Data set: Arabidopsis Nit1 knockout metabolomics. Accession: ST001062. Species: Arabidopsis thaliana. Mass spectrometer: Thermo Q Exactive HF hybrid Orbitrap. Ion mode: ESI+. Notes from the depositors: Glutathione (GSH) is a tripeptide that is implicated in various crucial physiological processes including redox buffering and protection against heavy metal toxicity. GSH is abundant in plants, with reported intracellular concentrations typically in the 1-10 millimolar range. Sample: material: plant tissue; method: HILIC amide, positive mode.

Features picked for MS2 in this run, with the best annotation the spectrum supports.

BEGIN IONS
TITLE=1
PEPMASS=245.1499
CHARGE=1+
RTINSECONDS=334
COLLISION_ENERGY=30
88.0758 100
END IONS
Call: Ion formula C11H21N2O4+; adduct and structure open.
Peaks: 88.0758: C4H10NO+

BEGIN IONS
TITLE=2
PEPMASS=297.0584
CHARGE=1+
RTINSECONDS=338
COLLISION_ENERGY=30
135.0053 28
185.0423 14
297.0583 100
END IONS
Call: Ion C11H14NaO8+, likely [M+Na]+ of C11H14O8; structure open. Class: Organooxygen compounds.
Peaks: 135.0053: C5H4NaO3+; 185.0423: C6H10NaO5+; 297.0583: C11H14NaO8+ precursor
Possible structures for C11H14O8 [M+Na]+ (probability): Erigeroside, O=c1ccocc1OC1OC(CO)C(O)C(O)C1O, p=49%; not listed, p=51%

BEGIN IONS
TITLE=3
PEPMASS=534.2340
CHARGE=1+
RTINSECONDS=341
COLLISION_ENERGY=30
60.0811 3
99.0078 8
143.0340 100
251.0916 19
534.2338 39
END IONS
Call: Ion C27H36NO10+; neutral C27H32O10, RDBE 12; structure open.
Peaks: 99.0078: C4H3O3+; 143.0340: C6H7O4+; 251.0916: C13H15O5+; 534.2338: C27H36NO10+ precursor

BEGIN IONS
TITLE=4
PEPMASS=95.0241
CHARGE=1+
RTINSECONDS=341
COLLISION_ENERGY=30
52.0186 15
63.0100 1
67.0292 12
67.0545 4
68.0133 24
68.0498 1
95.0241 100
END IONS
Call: Ion formula C4H3N2O+; adduct and structure open.
Peaks: 52.0186: C3H2N+ (loss of HNCO); 67.0292: C3H3N2+ (loss of CO); 68.0133: C3H2NO+ (loss of HCN); 95.0241: C4H3N2O+ precursor

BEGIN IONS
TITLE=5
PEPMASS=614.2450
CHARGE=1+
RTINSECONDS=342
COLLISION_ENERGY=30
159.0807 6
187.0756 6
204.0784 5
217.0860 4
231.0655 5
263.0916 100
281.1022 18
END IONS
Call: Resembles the [M+NH4]+ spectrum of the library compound (COc1cc(C2c3cc(OC)c(OC4OC(CO)C(O)C(O)C4O)c(OC)c3CC(CO)C2CO)cc(OC)c1O, m/z 600.2651); the precursor differs by +O -H2. That gives C28H36O14 ([M+NH4]+). Most simply CH2 oxidized to a carbonyl, position undetermined. Treat the relationship as a lead only.
Peaks: 159.0807: C11H11O+; 187.0756: C12H11O2+; 217.0860: C13H13O3+; 231.0655: C13H11O4+; 263.0916: C14H15O5+; 281.1022: C14H17O6+

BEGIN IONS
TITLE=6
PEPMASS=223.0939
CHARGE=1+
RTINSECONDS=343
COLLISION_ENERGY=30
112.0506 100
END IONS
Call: Ion formula C8H11N6O2+; adduct and structure open. Class: Diazines.
Peaks: 112.0506: C4H6N3O+

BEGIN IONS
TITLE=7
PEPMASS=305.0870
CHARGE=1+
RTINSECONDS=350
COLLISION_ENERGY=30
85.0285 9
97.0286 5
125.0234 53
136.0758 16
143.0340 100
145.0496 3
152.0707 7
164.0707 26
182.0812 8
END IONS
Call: Ion C12H17O9+, likely [M+H]+ of C12H16O9; structure open.
Peaks: 85.0285: C4H5O2+; 97.0286: C5H5O2+; 125.0234: C6H5O3+; 143.0340: C6H7O4+

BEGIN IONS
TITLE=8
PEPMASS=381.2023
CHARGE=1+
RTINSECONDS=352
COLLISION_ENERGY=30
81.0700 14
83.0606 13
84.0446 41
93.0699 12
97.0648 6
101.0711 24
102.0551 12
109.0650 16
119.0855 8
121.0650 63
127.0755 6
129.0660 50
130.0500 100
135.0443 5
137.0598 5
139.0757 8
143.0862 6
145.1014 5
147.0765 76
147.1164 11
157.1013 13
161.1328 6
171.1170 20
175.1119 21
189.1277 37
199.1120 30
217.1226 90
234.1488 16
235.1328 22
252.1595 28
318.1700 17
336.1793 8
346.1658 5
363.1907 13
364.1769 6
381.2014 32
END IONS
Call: Ion C19H29N2O6+, likely [M+H]+ of C19H28N2O6; structure open. Class: Carboxylic acids and derivatives.
Peaks: 81.0700: C6H9+; 83.0606: C4H7N2+; 84.0446: C4H6NO+; 93.0699: C7H9+; 97.0648: C6H9O+; 101.0711: C4H9N2O+; 102.0551: C4H8NO2+; 109.0650: C7H9O+; 119.0855: C9H11+; 121.0650: C8H9O+; 127.0755: C7H11O2+; 129.0660: C5H9N2O2+; 130.0500: C5H8NO3+; 135.0443: C8H7O2+; 137.0598: C8H9O2+; 139.0757: C8H11O2+; 143.0862: C11H11+; 145.1014: C11H13+; 147.0765: C5H11N2O3+; 147.1164: C11H15+; 157.1013: C12H13+; 161.1328: C12H17+; 171.1170: C13H15+; 175.1119: C12H15O+; 189.1277: C13H17O+; 199.1120: C14H15O+; 217.1226: C14H17O2+; 234.1488: C14H20NO2+; 235.1328: C14H19O3+; 252.1595: C14H22NO3+; 318.1700: C18H24NO4+ (loss of CH5NO2); 346.1658: C19H24NO5+ (loss of H2O + NH3); 363.1907: C19H27N2O5+ (loss of H2O); 381.2014: C19H29N2O6+ precursor

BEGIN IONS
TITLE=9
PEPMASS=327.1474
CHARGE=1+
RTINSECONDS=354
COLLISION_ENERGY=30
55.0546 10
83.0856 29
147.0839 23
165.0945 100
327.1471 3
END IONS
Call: Ion C13H27O7S+, likely [M+H]+ of C13H26O7S; structure open.
Peaks: 55.0546: C4H7+; 83.0856: C6H11+; 147.0839: C7H15OS+; 165.0945: C7H17O2S+; 327.1471: C13H27O7S+ precursor
Possible structures for C13H26O7S [M+H]+ (probability): CS(=O)CCCCCCOC1OC(CO)C(O)C(O)C1O (in silico), p=14%; not listed, p=86%

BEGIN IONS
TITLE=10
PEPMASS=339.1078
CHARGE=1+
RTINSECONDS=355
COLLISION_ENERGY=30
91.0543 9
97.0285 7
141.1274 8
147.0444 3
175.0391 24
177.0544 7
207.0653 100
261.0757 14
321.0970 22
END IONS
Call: Ion formula C16H19O8+; adduct and structure open.
Peaks: 91.0543: C7H7+; 97.0285: C5H5O2+; 175.0391: C10H7O3+; 177.0544: C10H9O3+; 207.0653: C11H11O4+; 261.0757: C14H13O5+ (loss of C2H6O3); 321.0970: C16H17O7+ (loss of H2O)

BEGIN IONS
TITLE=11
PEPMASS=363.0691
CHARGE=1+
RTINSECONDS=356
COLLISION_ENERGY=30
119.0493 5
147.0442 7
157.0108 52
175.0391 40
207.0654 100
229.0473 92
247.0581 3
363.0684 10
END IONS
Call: Ion formula C15H16NaO9+; adduct and structure open. Class: Cinnamic acids and derivatives.
Peaks: 119.0493: C8H7O+; 147.0442: C9H7O2+; 157.0108: C4H6NaO5+; 175.0391: C10H7O3+; 207.0654: C11H11O4+; 229.0473: C11H10NaO4+; 363.0684: C15H16NaO9+ precursor

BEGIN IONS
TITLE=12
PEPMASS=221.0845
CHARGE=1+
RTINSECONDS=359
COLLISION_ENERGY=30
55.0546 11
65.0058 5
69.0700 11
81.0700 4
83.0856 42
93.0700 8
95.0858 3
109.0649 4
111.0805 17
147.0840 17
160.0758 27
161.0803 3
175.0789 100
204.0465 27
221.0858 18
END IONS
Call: Ion C9H17O4S+, likely [M+H]+ of C9H16O4S; structure open.
Peaks: 55.0546: C4H7+; 65.0058: CH5OS+; 69.0700: C5H9+; 81.0700: C6H9+; 83.0856: C6H11+; 93.0700: C7H9+; 111.0805: C7H11O+; 147.0840: C7H15OS+ (loss of C2H2O3); 175.0789: C8H15O2S+ (loss of CH2O2); 221.0858: C9H17O4S+ precursor
Possible structures for C9H16O4S [M+H]+ (probability): CS(=O)CCCCCCC(=O)C(=O)O (in silico), p=16%; not listed, p=84%
